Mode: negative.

add_spectrum(id="F1", chargeState="1-", precursorMz=722.5010, mz=[227.2016,662.4808,224.0690,363.4295], abundance=[1000,73,44,41], label=["C14H27O2-","","C7H15NO5P-",""])
-> PC 14:0_14:0, C36H72NO8P, [M+HCOO]-; phosphatidylcholine by its class-specific fragments. The spectrum gives chain length, not branching or attachment site.

add_spectrum(id="F2", chargeState="1-", precursorMz=819.5224, mz=[281.2492,327.2328,819.5182,305.2484,283.2438,152.9960,410.0881,343.8653,266.7287,190.1874], abundance=[1000,293,280,234,209,58,54,49,49,46], label=["C18H33O2-","C22H31O2-","C46H76O10P- precursor","C20H33O2-","C21H31-","C3H6O5P-","","","",""])
-> Lipid: PG 18:1_22:6 (C46H77O10P, [M-H]-). Chain lengths come from the fragments; sn-positions and double-bond positions are open.

add_spectrum(id="F3", chargeState="1-", precursorMz=781.4893, mz=[781.4906,227.2014,255.2329,241.0116,152.9958,553.2751,391.2270,96.9698,78.9589,227.2215], abundance=[1000,897,820,534,194,148,132,126,113,109], label=["C39H74O13P- precursor","C14H27O2-","C16H31O2-","C6H10O8P-","C3H6O5P-","","","H2O4P-","O3P-",""])
-> Level 3: PI 14:0_16:0 | C39H75O13P | [M-H]-.

add_spectrum(id="F4", chargeState="1-", precursorMz=845.5370, mz=[307.2646,327.2336,552.4242,551.8155,335.3777], abundance=[1000,185,127,105,90], label=["C20H35O2-","C22H31O2-","","",""])
-> Tentative composition C48H78O10P-.

add_spectrum(id="F5", chargeState="1-", precursorMz=881.5233, mz=[881.5165,255.2338,241.0117,327.2305,698.1924,391.2242,104.9275,204.1389,351.7656,82.9428], abundance=[1000,955,594,217,158,153,138,135,126,116], label=["C47H78O13P- precursor","C16H31O2-","C6H10O8P-","C15H36O5P-","","C19H36O6P-","","","",""])
-> phosphatidylinositol; PI 16:0_22:6; C47H79O13P; [M-H]-.

add_spectrum(id="F6", chargeState="1-", precursorMz=719.4903, mz=[227.2015,281.2486,719.4903,329.3761,589.6023,360.4435,397.3200], abundance=[1000,991,75,72,68,66,66], label=["C14H27O2-","C18H33O2-","C38H72O10P- precursor","","","",""])
-> C38H72O10P-; most likely C38H73O10P as [M-H]-. No structure assigned. Estimated probability 0.91.

add_spectrum(id="F7", chargeState="1-", precursorMz=719.5376, mz=[659.5153,168.0429,253.2174,78.9588,255.2324,146.1374,528.3528,660.5118,101.9167,165.8221,66.9568,55.0483,63.8998], abundance=[1000,419,227,226,124,116,113,109,94,91,83,78,78], label=["C36H72N2O6P- loss of C2H4O2","C4H11NO4P-","C16H29O2-","O3P-","C16H31O2-","","","","","","","",""])
-> sphingomyelin; SM 32:1;O2; C37H75N2O6P; [M+HCOO]-.

add_spectrum(id="F8", chargeState="1-", precursorMz=719.5375, mz=[659.5149,168.0432,227.2015,281.2483,78.9587,255.2326,253.2170,660.5123], abundance=[1000,575,413,407,273,209,203,110], label=["C36H72N2O6P- loss of C2H4O2","C4H11NO4P-","C14H27O2-","C18H33O2-","O3P-","C16H31O2-","C16H29O2-",""])
-> [M+HCOO]- of SM 32:1;O2, C37H75N2O6P (rule-based lipid annotation).

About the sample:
Source: Homo sapiens
Mass spectrometer: Thermo Q Exactive Orbitrap
Preparation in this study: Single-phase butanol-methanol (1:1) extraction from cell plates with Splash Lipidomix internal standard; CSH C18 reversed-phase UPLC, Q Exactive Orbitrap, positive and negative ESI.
Strain: LNCaP AI
Extract: butanol-methanol (1:1)
Material: LNCaP AI cells
Method: negative polarity, reversed-phase C18
This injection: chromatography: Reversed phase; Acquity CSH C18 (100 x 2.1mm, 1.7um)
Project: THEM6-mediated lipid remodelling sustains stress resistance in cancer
